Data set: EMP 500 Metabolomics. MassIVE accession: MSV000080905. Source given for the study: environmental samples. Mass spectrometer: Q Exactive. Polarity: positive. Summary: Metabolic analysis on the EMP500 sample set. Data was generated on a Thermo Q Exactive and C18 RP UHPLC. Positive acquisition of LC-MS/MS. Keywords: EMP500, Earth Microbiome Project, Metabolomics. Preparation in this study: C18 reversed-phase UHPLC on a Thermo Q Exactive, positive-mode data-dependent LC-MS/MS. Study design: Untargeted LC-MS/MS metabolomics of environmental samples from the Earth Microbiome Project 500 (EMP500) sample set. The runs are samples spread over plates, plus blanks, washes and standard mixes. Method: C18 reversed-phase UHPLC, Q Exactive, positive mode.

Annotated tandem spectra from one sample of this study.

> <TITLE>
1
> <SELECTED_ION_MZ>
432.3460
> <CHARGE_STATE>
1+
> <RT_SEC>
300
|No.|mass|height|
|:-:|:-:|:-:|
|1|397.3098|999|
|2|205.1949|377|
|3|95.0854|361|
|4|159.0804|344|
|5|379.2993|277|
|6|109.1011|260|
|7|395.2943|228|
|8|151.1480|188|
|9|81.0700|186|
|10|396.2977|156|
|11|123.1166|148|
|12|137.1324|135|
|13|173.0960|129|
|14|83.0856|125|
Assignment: Likely formula C27H42O3 ([M+NH4]+, ion C27H46NO3+). Confidence 0.98.
Fragment ions: 81.0700: C6H9+; 83.0856: C6H11+; 95.0854: C7H11+; 109.1011: C8H13+; 123.1166: C9H15+; 137.1324: C10H17+; 151.1480: C11H19+; 159.0804: C11H11O+; 173.0960: C12H13O+; 205.1949: C15H25+; 379.2993: C27H39O+ (2 H2O + NH3 lost); 397.3098: C27H41O2+ (H2O + NH3 lost)

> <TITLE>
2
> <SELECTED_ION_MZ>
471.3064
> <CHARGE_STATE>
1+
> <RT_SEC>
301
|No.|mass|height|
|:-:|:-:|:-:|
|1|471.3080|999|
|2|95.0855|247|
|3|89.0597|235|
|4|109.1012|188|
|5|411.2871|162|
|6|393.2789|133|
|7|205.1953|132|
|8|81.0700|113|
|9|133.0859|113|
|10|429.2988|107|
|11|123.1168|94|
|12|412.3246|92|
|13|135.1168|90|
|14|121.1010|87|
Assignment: The ion is C27H44NaO5+. This ion alone may not settle the call. Confidence 0.94.
Fragment ions: 81.0700: C6H9+; 95.0855: C7H11+; 109.1012: C8H13+; 121.1010: C9H13+; 123.1168: C9H15+; 135.1168: C10H15+; 205.1953: C15H25+; 393.2789: C27H37O2+ (H7NaO3 lost); 411.2871: C25H40NaO3+ (C2H4O2 lost); 471.3080: C27H44NaO5+ (precursor)

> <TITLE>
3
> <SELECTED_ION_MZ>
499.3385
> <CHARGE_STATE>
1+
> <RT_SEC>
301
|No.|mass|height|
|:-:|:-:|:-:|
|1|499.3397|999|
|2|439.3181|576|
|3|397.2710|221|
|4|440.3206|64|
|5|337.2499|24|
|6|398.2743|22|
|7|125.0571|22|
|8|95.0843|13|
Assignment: Likely formula C29H48O5 ([M+Na]+, ion C29H48NaO5+). Confidence 0.99.
Fragment ions: 337.2499: C22H34NaO+ (C7H14O4 lost); 397.2710: C24H38NaO3+ (C5H10O2 lost); 439.3181: C27H44NaO3+ (C2H4O2 lost); 499.3397: C29H48NaO5+ (precursor)

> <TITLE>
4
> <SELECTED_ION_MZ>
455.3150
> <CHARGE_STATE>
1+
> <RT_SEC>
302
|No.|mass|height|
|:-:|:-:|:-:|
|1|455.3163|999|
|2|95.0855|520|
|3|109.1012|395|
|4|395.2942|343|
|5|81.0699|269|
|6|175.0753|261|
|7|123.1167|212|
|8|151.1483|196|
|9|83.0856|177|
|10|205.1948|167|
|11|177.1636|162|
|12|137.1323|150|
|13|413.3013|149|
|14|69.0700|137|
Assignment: The ion is C29H43O4+. Confidence 0.98.
Fragment ions: 69.0700: C5H9+; 81.0699: C6H9+; 83.0856: C6H11+; 95.0855: C7H11+; 109.1012: C8H13+; 123.1167: C9H15+; 137.1323: C10H17+; 151.1483: C11H19+; 175.0753: C11H11O2+; 177.1636: C13H21+; 205.1948: C15H25+; 395.2942: C27H39O2+ (C2H4O2 lost); 455.3163: C29H43O4+ (precursor)

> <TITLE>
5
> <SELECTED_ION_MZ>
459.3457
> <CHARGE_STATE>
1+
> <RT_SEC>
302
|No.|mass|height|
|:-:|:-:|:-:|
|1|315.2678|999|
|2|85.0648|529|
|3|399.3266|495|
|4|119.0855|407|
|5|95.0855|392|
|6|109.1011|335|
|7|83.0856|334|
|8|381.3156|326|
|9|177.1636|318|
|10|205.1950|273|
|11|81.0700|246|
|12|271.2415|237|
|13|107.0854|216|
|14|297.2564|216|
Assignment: The ion is C29H47O4+. Confidence 0.99.
Fragment ions: 81.0700: C6H9+; 83.0856: C6H11+; 85.0648: C5H9O+; 95.0855: C7H11+; 107.0854: C8H11+; 109.1011: C8H13+; 119.0855: C9H11+; 177.1636: C13H21+; 205.1950: C15H25+; 271.2415: C20H31+ (C9H16O4 lost); 297.2564: C22H33+ (C7H14O4 lost); 315.2678: C22H35O+ (C7H12O3 lost); 381.3156: C27H41O+ (C2H6O3 lost); 399.3266: C27H43O2+ (C2H4O2 lost)

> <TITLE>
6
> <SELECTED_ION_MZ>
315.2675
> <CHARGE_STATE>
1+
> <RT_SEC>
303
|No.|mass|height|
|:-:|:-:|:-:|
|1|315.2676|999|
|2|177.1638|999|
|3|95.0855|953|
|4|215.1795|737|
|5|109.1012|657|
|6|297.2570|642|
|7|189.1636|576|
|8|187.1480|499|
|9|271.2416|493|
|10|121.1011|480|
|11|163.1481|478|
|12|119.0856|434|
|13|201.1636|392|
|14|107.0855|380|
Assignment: The ion is C22H35O+. Likely class: Steroids and steroid derivatives. Possibly formed in the source. Confidence 1.00. Possibly an in-source product of 5.
Fragment ions: 95.0855: C7H11+; 107.0855: C8H11+; 109.1012: C8H13+; 119.0856: C9H11+ (C13H24O lost); 121.1011: C9H13+ (C13H22O lost); 163.1481: C12H19+ (C10H16O lost); 177.1638: C13H21+ (C9H14O lost); 187.1480: C14H19+ (C8H16O lost); 189.1636: C14H21+ (C8H14O lost); 201.1636: C15H21+ (C7H14O lost); 215.1795: C16H23+ (C6H12O lost); 271.2416: C20H31+ (C2H4O lost); 297.2570: C22H33+ (H2O lost); 315.2676: C22H35O+ (precursor)

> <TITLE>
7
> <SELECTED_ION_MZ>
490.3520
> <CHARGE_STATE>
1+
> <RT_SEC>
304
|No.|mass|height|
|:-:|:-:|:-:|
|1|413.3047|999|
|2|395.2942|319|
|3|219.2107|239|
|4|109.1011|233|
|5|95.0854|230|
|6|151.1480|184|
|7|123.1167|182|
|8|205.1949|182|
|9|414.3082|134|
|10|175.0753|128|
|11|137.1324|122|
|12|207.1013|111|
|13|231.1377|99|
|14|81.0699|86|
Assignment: Likely formula C29H44O5 ([M+NH4]+, ion C29H48NO5+). Likely class: Prenol lipids. Confidence 0.99.
Fragment ions: 81.0699: C6H9+; 95.0854: C7H11+; 109.1011: C8H13+; 123.1167: C9H15+; 137.1324: C10H17+; 151.1480: C11H19+; 175.0753: C11H11O2+; 205.1949: C15H25+; 207.1013: C12H15O3+; 219.2107: C16H27+; 231.1377: C15H19O2+; 395.2942: C27H39O2+ (C2H9NO3 lost); 413.3047: C27H41O3+ (C2H7NO2 lost)

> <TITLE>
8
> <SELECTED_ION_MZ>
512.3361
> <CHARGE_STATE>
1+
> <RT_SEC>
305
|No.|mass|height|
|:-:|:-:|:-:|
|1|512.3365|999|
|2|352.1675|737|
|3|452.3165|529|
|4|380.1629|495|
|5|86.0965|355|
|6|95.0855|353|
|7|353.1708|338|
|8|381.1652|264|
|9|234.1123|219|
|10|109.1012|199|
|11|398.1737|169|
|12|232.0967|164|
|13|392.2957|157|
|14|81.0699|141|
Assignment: Likely formula C31H45NO5 ([M+H]+, ion C31H46NO5+). Confidence 0.96.
Fragment ions: 81.0699: C6H9+; 86.0965: C5H12N+; 95.0855: C7H11+; 109.1012: C8H13+; 232.0967: C13H14NO3+; 234.1123: C13H16NO3+; 352.1675: C22H24O4+•; 392.2957: C27H38NO+ (C4H8O4 lost); 452.3165: C29H42NO3+ (C2H4O2 lost); 512.3365: C31H46NO5+ (precursor)

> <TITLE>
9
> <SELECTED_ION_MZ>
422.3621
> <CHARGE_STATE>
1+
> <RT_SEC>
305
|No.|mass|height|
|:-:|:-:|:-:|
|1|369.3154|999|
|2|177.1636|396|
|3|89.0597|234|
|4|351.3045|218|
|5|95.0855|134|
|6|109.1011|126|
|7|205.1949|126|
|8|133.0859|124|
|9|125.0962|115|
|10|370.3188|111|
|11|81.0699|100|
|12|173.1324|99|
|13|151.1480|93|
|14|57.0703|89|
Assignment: Likely formula C26H44O3 ([M+NH4]+, ion C26H48NO3+). Confidence 0.98.
Fragment ions: 57.0703: C4H9+; 81.0699: C6H9+; 95.0855: C7H11+; 109.1011: C8H13+; 125.0962: C8H13O+; 151.1480: C11H19+; 173.1324: C13H17+; 177.1636: C13H21+; 205.1949: C15H25+; 351.3045: C26H39+ (H9NO3 lost); 369.3154: C26H41O+ (2 H2O + NH3 lost)

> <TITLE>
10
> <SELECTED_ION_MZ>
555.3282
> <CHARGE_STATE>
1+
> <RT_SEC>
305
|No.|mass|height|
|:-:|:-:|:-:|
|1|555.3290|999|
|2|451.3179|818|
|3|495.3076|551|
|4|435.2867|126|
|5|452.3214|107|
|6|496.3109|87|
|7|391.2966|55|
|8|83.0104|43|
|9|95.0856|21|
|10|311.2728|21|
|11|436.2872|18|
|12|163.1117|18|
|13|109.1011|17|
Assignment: Likely formula C31H48O7 ([M+Na]+, ion C31H48NaO7+). Likely class: Steroids and steroid derivatives. Confidence 0.99.
Fragment ions: 83.0104: C2H4NaO2+; 391.2966: C26H40NaO+ (C5H8O6 lost); 435.2867: C27H40NaO3+ (C4H8O4 lost); 451.3179: C28H44NaO3+ (C3H4O4 lost); 495.3076: C29H44NaO5+ (C2H4O2 lost); 555.3290: C31H48NaO7+ (precursor)

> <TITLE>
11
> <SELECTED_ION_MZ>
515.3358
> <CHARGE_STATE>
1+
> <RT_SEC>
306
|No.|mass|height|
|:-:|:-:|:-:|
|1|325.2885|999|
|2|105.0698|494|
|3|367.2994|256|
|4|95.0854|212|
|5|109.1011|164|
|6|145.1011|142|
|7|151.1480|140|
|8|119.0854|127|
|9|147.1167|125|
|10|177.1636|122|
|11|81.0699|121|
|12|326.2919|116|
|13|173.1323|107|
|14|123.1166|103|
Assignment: The ion is C31H47O6+. Confidence 1.00.
Fragment ions: 81.0699: C6H9+; 95.0854: C7H11+; 105.0698: C8H9+; 109.1011: C8H13+; 119.0854: C9H11+; 123.1166: C9H15+; 145.1011: C11H13+; 147.1167: C11H15+; 151.1480: C11H19+; 173.1323: C13H17+; 177.1636: C13H21+; 325.2885: C24H37+ (C7H10O6 lost); 367.2994: C26H39O+ (C5H8O5 lost)

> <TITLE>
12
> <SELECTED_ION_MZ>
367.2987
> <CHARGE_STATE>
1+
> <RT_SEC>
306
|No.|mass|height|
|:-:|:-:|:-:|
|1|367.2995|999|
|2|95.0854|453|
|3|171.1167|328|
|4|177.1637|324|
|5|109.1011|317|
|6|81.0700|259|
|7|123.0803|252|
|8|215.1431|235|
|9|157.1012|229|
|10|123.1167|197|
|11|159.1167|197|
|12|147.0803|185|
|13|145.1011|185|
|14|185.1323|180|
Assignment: The ion is C26H39O+. Confidence 0.92. Possibly an in-source product of 11.
Fragment ions: 81.0700: C6H9+; 95.0854: C7H11+; 109.1011: C8H13+; 123.0803: C8H11O+; 123.1167: C9H15+; 145.1011: C11H13+; 147.0803: C10H11O+; 157.1012: C12H13+; 159.1167: C12H15+; 171.1167: C13H15+ (C13H24O lost); 177.1637: C13H21+ (C13H18O lost); 185.1323: C14H17+ (C12H22O lost); 215.1431: C15H19O+ (C11H20 lost); 367.2995: C26H39O+ (precursor)

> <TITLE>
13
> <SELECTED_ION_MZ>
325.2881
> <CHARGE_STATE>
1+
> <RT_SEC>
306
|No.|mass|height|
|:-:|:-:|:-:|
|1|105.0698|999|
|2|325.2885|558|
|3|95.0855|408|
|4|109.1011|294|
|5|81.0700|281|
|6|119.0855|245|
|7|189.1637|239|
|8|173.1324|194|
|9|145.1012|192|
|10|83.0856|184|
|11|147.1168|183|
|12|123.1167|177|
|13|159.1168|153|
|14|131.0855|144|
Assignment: The ion is C24H37+. Confidence 0.94.
Fragment ions: 81.0700: C6H9+; 83.0856: C6H11+; 95.0855: C7H11+; 105.0698: C8H9+; 109.1011: C8H13+; 119.0855: C9H11+; 123.1167: C9H15+; 131.0855: C10H11+ (C14H26 lost); 145.1012: C11H13+ (C13H24 lost); 147.1168: C11H15+ (C13H22 lost); 159.1168: C12H15+ (C12H22 lost); 173.1324: C13H17+ (C11H20 lost); 189.1637: C14H21+ (C10H16 lost); 325.2885: C24H37+ (precursor)

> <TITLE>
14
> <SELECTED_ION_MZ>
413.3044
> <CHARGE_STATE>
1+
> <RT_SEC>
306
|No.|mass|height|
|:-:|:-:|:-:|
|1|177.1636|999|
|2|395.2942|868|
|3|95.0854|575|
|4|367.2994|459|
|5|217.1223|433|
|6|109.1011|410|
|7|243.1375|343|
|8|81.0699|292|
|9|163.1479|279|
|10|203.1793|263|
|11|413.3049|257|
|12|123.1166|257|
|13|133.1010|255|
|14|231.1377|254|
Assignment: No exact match. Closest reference: Betulonic acid, C=C(C)C1CCC2(C(=O)O)CCC3(C)C(CCC4C5(C)CCC(=O)C(C)(C)C5CCC43C)C12 ([M+H]+ 455.3520), shifted by -42.0470 (-C3H6). Ion C27H41O3+, neutral C27H40O3. The link is tentative.
Fragment ions: 81.0699: C6H9+; 95.0854: C7H11+; 109.1011: C8H13+; 123.1166: C9H15+; 133.1010: C10H13+; 163.1479: C12H19+; 177.1636: C13H21+; 203.1793: C15H23+; 217.1223: C14H17O2+ (C13H24O lost); 367.2994: C26H39O+ (CH2O2 lost); 395.2942: C27H39O2+ (H2O lost); 413.3049: C27H41O3+ (precursor)

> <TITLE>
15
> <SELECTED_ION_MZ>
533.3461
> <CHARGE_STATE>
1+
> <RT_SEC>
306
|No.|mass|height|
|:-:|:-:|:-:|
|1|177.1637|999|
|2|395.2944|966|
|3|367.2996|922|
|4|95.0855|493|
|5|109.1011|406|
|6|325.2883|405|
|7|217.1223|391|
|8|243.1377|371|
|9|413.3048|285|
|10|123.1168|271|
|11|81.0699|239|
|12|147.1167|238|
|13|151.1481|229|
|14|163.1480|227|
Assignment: Likely formula C31H48O7 ([M+H]+, ion C31H49O7+). Confidence 0.95.
Fragment ions: 81.0699: C6H9+; 95.0855: C7H11+; 109.1011: C8H13+; 123.1168: C9H15+; 147.1167: C11H15+; 151.1481: C11H19+; 163.1480: C12H19+; 177.1637: C13H21+; 217.1223: C14H17O2+; 243.1377: C16H19O2+; 325.2883: C24H37+; 367.2996: C26H39O+ (C5H10O6 lost); 395.2944: C27H39O2+ (C4H10O5 lost); 413.3048: C27H41O3+ (C4H8O4 lost)

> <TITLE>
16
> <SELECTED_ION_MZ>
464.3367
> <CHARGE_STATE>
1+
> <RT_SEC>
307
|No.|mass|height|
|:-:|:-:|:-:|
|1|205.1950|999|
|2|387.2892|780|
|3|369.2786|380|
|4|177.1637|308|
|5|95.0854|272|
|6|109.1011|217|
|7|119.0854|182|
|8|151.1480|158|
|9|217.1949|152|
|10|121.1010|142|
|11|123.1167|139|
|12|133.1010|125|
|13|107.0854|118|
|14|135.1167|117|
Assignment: Likely formula C27H42O5 ([M+NH4]+, ion C27H46NO5+). Confidence 0.98.
Fragment ions: 95.0854: C7H11+; 107.0854: C8H11+; 109.1011: C8H13+; 119.0854: C9H11+; 121.1010: C9H13+; 123.1167: C9H15+; 133.1010: C10H13+; 135.1167: C10H15+; 151.1480: C11H19+; 177.1637: C13H21+; 205.1950: C15H25+; 217.1949: C16H25+; 369.2786: C25H37O2+ (C2H9NO3 lost); 387.2892: C25H39O3+ (C2H7NO2 lost)

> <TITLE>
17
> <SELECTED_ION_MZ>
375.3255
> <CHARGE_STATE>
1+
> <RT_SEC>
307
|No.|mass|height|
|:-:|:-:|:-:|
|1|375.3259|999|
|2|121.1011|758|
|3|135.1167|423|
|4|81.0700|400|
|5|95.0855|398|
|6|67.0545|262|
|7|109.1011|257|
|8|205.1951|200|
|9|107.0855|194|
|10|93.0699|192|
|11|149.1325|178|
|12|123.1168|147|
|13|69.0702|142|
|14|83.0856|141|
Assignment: The ion is C25H43O2+. Confidence 1.00.
Fragment ions: 67.0545: C5H7+; 69.0702: C5H9+; 81.0700: C6H9+; 83.0856: C6H11+; 93.0699: C7H9+; 95.0855: C7H11+; 107.0855: C8H11+; 109.1011: C8H13+; 121.1011: C9H13+; 123.1168: C9H15+; 135.1167: C10H15+; 149.1325: C11H17+; 205.1951: C15H25+ (C10H18O2 lost); 375.3259: C25H43O2+ (precursor)

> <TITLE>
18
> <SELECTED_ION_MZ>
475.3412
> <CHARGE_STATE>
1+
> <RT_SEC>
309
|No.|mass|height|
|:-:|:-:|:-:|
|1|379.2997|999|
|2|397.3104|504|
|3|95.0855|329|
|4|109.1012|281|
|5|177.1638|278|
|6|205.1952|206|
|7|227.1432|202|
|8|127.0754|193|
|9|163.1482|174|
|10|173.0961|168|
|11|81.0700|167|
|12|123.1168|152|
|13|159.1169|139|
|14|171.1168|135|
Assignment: The ion is C29H47O5+. Confidence 1.00.
Fragment ions: 81.0700: C6H9+; 95.0855: C7H11+; 109.1012: C8H13+; 123.1168: C9H15+; 127.0754: C7H11O2+; 159.1169: C12H15+; 163.1482: C12H19+; 171.1168: C13H15+; 173.0961: C12H13O+; 177.1638: C13H21+; 205.1952: C15H25+; 227.1432: C16H19O+; 379.2997: C27H39O+ (C2H8O4 lost); 397.3104: C27H41O2+ (C2H6O3 lost)

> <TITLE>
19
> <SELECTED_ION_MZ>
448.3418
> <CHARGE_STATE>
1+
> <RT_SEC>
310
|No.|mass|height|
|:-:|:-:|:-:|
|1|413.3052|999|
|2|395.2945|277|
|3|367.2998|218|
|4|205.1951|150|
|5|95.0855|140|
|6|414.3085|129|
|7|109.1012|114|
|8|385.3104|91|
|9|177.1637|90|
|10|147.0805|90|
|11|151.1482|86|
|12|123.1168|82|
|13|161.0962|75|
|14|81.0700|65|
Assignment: The ion is C27H46NO4+. Confidence 1.00.
Fragment ions: 81.0700: C6H9+; 95.0855: C7H11+; 109.1012: C8H13+; 123.1168: C9H15+; 147.0805: C10H11O+; 151.1482: C11H19+; 161.0962: C11H13O+; 177.1637: C13H21+; 205.1951: C15H25+; 367.2998: C26H39O+ (CH7NO3 lost); 385.3104: C26H41O2+ (CH5NO2 lost); 395.2945: C27H39O2+ (2 H2O + NH3 lost); 413.3052: C27H41O3+ (H2O + NH3 lost)

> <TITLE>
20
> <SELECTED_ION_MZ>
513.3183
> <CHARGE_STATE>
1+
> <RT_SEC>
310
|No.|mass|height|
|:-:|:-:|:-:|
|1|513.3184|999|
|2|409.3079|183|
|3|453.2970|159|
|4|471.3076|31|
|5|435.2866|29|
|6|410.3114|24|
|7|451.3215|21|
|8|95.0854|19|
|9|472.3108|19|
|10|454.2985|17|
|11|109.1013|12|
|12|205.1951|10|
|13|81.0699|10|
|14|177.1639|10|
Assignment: Likely formula C29H46O6 ([M+Na]+, ion C29H46NaO6+). Confidence 0.95.
Fragment ions: 81.0699: C6H9+; 95.0854: C7H11+; 109.1013: C8H13+; 177.1639: C13H21+; 205.1951: C15H25+; 409.3079: C26H42NaO2+ (C3H4O4 lost); 435.2866: C27H40NaO3+ (C2H6O3 lost); 453.2970: C27H42NaO4+ (C2H4O2 lost); 471.3076: C27H44NaO5+ (C2H2O lost); 513.3184: C29H46NaO6+ (precursor)

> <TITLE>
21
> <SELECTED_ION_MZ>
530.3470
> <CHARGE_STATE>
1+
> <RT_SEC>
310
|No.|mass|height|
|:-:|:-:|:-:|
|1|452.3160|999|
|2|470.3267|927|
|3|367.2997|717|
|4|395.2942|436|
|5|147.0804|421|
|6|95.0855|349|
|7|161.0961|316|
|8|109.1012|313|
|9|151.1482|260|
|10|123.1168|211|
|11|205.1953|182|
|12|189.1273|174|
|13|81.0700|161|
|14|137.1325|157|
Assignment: Likely formula C31H47NO6 ([M+H]+, ion C31H48NO6+). Confidence 0.95.
Fragment ions: 81.0700: C6H9+; 95.0855: C7H11+; 109.1012: C8H13+; 123.1168: C9H15+; 137.1325: C10H17+; 147.0804: C10H11O+; 151.1482: C11H19+; 161.0961: C11H13O+; 189.1273: C13H17O+; 205.1953: C15H25+; 367.2997: C26H39O+ (C5H9NO5 lost); 395.2942: C27H39O2+ (C4H9NO4 lost); 452.3160: C29H42NO3+ (C2H6O3 lost); 470.3267: C29H44NO4+ (C2H4O2 lost)

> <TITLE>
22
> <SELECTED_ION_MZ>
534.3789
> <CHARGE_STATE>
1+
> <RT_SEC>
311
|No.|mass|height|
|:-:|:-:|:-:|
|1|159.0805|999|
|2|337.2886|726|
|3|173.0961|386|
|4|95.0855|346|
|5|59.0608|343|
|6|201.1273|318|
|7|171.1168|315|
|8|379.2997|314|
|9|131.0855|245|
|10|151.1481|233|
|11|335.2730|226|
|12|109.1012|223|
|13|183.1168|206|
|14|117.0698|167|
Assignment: Likely formula C31H48O6 ([M+NH4]+, ion C31H52NO6+). Confidence 0.99.
Fragment ions: 95.0855: C7H11+; 109.1012: C8H13+; 117.0698: C9H9+; 131.0855: C10H11+; 151.1481: C11H19+; 159.0805: C11H11O+; 171.1168: C13H15+; 173.0961: C12H13O+; 183.1168: C14H15+; 201.1273: C14H17O+; 337.2886: C25H37+ (C6H15NO6 lost)

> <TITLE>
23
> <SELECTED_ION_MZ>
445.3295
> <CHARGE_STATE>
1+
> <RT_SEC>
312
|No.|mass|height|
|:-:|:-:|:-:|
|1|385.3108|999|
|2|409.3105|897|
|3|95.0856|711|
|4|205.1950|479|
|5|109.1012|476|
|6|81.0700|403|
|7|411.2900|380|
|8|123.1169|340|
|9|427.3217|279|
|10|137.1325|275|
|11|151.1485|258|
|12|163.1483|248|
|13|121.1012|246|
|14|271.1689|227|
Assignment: Ion formula probably C28H45O4+. Confidence 0.84.
Fragment ions: 81.0700: C6H9+; 95.0856: C7H11+; 109.1012: C8H13+; 121.1012: C9H13+; 123.1169: C9H15+; 137.1325: C10H17+; 151.1485: C11H19+; 163.1483: C12H19+; 205.1950: C15H25+; 271.1689: C18H23O2+ (C10H22O2 lost); 385.3108: C26H41O2+ (C2H4O2 lost); 409.3105: C28H41O2+ (2 H2O lost); 411.2900: C27H39O3+ (CH6O lost); 427.3217: C28H43O3+ (H2O lost)

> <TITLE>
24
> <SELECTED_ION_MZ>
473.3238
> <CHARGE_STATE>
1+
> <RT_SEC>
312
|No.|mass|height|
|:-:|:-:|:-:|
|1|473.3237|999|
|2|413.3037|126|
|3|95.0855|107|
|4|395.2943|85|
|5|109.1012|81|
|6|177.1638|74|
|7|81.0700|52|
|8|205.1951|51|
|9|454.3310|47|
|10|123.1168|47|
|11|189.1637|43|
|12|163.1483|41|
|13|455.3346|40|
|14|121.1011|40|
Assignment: The ion is C27H46NaO5+. This ion alone may not settle the call. Confidence 0.94.
Fragment ions: 81.0700: C6H9+; 95.0855: C7H11+; 109.1012: C8H13+; 121.1011: C9H13+; 123.1168: C9H15+; 163.1483: C12H19+; 177.1638: C13H21+; 189.1637: C14H21+; 205.1951: C15H25+; 395.2943: C27H39O2+ (H7NaO3 lost); 473.3237: C27H46NaO5+ (precursor)

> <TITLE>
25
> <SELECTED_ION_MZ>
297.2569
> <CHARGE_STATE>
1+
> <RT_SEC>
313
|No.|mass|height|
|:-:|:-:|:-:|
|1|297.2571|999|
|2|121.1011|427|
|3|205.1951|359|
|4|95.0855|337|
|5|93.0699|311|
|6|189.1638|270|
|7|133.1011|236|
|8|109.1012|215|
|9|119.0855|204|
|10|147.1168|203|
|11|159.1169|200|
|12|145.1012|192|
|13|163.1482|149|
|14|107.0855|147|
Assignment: The ion is C22H33+. Confidence 0.94.
Fragment ions: 93.0699: C7H9+; 95.0855: C7H11+; 107.0855: C8H11+ (C14H22 lost); 109.1012: C8H13+ (C14H20 lost); 119.0855: C9H11+ (C13H22 lost); 121.1011: C9H13+ (C13H20 lost); 133.1011: C10H13+ (C12H20 lost); 145.1012: C11H13+ (C11H20 lost); 147.1168: C11H15+ (C11H18 lost); 159.1169: C12H15+ (C10H18 lost); 163.1482: C12H19+ (C10H14 lost); 189.1638: C14H21+ (C8H12 lost); 205.1951: C15H25+ (C7H8 lost); 297.2571: C22H33+ (precursor)

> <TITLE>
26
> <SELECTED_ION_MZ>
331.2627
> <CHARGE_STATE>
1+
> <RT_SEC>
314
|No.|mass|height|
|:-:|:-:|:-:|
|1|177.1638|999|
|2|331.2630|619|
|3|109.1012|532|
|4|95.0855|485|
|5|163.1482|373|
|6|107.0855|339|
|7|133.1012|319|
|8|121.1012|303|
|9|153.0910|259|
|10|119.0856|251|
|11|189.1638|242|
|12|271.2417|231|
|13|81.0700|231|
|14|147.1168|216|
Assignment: The ion is C22H35O2+. Confidence 1.00.
Fragment ions: 81.0700: C6H9+; 95.0855: C7H11+; 107.0855: C8H11+; 109.1012: C8H13+; 119.0856: C9H11+; 121.1012: C9H13+; 133.1012: C10H13+ (C12H22O2 lost); 147.1168: C11H15+ (C11H20O2 lost); 153.0910: C9H13O2+ (C13H22 lost); 163.1482: C12H19+ (C10H16O2 lost); 177.1638: C13H21+ (C9H14O2 lost); 189.1638: C14H21+ (C8H14O2 lost); 271.2417: C20H31+ (C2H4O2 lost); 331.2630: C22H35O2+ (precursor)

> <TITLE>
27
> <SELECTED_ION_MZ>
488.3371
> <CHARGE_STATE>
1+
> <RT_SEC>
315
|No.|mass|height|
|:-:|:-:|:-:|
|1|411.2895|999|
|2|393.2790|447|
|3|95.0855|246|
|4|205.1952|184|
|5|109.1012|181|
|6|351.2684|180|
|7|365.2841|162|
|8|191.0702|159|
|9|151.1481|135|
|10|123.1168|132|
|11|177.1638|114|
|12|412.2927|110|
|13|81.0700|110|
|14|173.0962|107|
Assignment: Likely formula C29H42O5 ([M+NH4]+, ion C29H46NO5+). Confidence 0.99.
Fragment ions: 81.0700: C6H9+; 95.0855: C7H11+; 109.1012: C8H13+; 123.1168: C9H15+; 151.1481: C11H19+; 173.0962: C12H13O+; 177.1638: C13H21+; 191.0702: C11H11O3+; 205.1952: C15H25+; 351.2684: C25H35O+ (C4H11NO4 lost); 365.2841: C26H37O+ (C3H9NO4 lost); 393.2790: C27H37O2+ (C2H9NO3 lost); 411.2895: C27H39O3+ (C2H7NO2 lost)

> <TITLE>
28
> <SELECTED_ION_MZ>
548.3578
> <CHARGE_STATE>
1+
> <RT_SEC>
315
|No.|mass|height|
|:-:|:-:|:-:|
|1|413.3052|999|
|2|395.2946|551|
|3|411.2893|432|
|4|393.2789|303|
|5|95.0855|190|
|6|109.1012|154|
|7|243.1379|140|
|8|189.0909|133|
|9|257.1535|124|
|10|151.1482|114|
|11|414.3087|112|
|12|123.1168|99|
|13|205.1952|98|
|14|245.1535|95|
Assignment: Likely formula C31H46O7 ([M+NH4]+, ion C31H50NO7+). Confidence 0.95.
Fragment ions: 95.0855: C7H11+; 109.1012: C8H13+; 123.1168: C9H15+; 151.1482: C11H19+; 189.0909: C12H13O2+; 205.1952: C15H25+; 243.1379: C16H19O2+; 245.1535: C16H21O2+; 257.1535: C17H21O2+; 395.2946: C27H39O2+ (C4H11NO5 lost); 411.2893: C27H39O3+ (C4H11NO4 lost); 413.3052: C27H41O3+ (C4H9NO4 lost)

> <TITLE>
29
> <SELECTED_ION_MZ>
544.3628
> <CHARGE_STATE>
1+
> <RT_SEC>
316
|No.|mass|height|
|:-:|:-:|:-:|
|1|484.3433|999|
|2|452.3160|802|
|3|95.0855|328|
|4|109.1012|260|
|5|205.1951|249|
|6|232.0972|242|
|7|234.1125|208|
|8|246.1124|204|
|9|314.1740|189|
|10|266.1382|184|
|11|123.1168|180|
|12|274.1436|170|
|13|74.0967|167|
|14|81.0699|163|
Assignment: Likely formula C32H49NO6 ([M+H]+, ion C32H50NO6+). Confidence 0.98.
Fragment ions: 74.0967: C4H12N+; 81.0699: C6H9+; 95.0855: C7H11+; 109.1012: C8H13+; 123.1168: C9H15+; 205.1951: C15H25+; 232.0972: C13H14NO3+; 234.1125: C13H16NO3+; 246.1124: C14H16NO3+; 266.1382: C14H20NO4+; 274.1436: C16H20NO3+; 314.1740: C19H24NO3+; 452.3160: C29H42NO3+ (C3H8O3 lost); 484.3433: C30H46NO4+ (C2H4O2 lost)

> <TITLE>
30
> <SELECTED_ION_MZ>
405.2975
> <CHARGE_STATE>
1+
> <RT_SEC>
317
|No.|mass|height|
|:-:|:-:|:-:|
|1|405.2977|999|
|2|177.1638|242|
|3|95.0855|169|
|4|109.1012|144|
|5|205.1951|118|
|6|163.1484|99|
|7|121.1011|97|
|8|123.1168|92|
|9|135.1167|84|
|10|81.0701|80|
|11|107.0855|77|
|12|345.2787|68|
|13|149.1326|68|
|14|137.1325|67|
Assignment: The ion is C25H41O4+. Confidence 1.00.
Fragment ions: 81.0701: C6H9+; 95.0855: C7H11+; 107.0855: C8H11+; 109.1012: C8H13+; 121.1011: C9H13+; 123.1168: C9H15+; 135.1167: C10H15+; 137.1325: C10H17+; 149.1326: C11H17+; 163.1484: C12H19+; 177.1638: C13H21+; 205.1951: C15H25+; 345.2787: C23H37O2+ (C2H4O2 lost); 405.2977: C25H41O4+ (precursor)

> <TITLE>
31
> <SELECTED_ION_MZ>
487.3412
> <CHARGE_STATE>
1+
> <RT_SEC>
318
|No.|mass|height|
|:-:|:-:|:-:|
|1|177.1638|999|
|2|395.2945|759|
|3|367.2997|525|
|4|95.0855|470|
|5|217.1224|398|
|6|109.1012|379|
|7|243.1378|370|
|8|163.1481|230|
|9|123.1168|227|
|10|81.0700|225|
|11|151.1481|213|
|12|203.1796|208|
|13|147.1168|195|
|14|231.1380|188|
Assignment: The ion is C30H47O5+. Confidence 1.00.
Fragment ions: 81.0700: C6H9+; 95.0855: C7H11+; 109.1012: C8H13+; 123.1168: C9H15+; 147.1168: C11H15+; 151.1481: C11H19+; 163.1481: C12H19+; 177.1638: C13H21+; 203.1796: C15H23+; 217.1224: C14H17O2+; 231.1380: C15H19O2+; 243.1378: C16H19O2+; 367.2997: C26H39O+ (C4H8O4 lost); 395.2945: C27H39O2+ (C3H8O3 lost)

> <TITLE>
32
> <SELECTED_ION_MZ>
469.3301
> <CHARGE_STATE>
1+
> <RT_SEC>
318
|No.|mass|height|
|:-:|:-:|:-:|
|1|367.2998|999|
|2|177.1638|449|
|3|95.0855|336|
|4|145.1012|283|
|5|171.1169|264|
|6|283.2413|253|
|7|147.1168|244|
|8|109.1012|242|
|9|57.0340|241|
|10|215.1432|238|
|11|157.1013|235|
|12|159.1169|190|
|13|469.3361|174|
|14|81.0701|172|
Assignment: The ion is C30H45O4+. Possibly formed in the source. Confidence 1.00.
Fragment ions: 57.0340: C3H5O+; 81.0701: C6H9+; 95.0855: C7H11+; 109.1012: C8H13+; 145.1012: C11H13+; 147.1168: C11H15+; 157.1013: C12H13+; 159.1169: C12H15+; 171.1169: C13H15+; 177.1638: C13H21+; 215.1432: C15H19O+; 283.2413: C21H31+ (C9H14O4 lost); 367.2998: C26H39O+ (C4H6O3 lost); 469.3361: C30H45O4+ (precursor)

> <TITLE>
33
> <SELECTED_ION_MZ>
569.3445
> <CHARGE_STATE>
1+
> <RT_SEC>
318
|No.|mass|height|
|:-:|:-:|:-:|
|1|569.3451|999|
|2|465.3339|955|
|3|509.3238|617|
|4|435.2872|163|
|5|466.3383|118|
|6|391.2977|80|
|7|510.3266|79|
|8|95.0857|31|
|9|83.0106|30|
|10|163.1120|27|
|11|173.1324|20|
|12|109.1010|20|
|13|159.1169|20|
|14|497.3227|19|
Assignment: Likely formula C32H50O7 ([M+Na]+, ion C32H50NaO7+). Confidence 0.99.
Fragment ions: 435.2872: C27H40NaO3+ (C5H10O4 lost); 465.3339: C29H46NaO3+ (C3H4O4 lost); 509.3238: C30H46NaO5+ (C2H4O2 lost); 569.3451: C32H50NaO7+ (precursor)
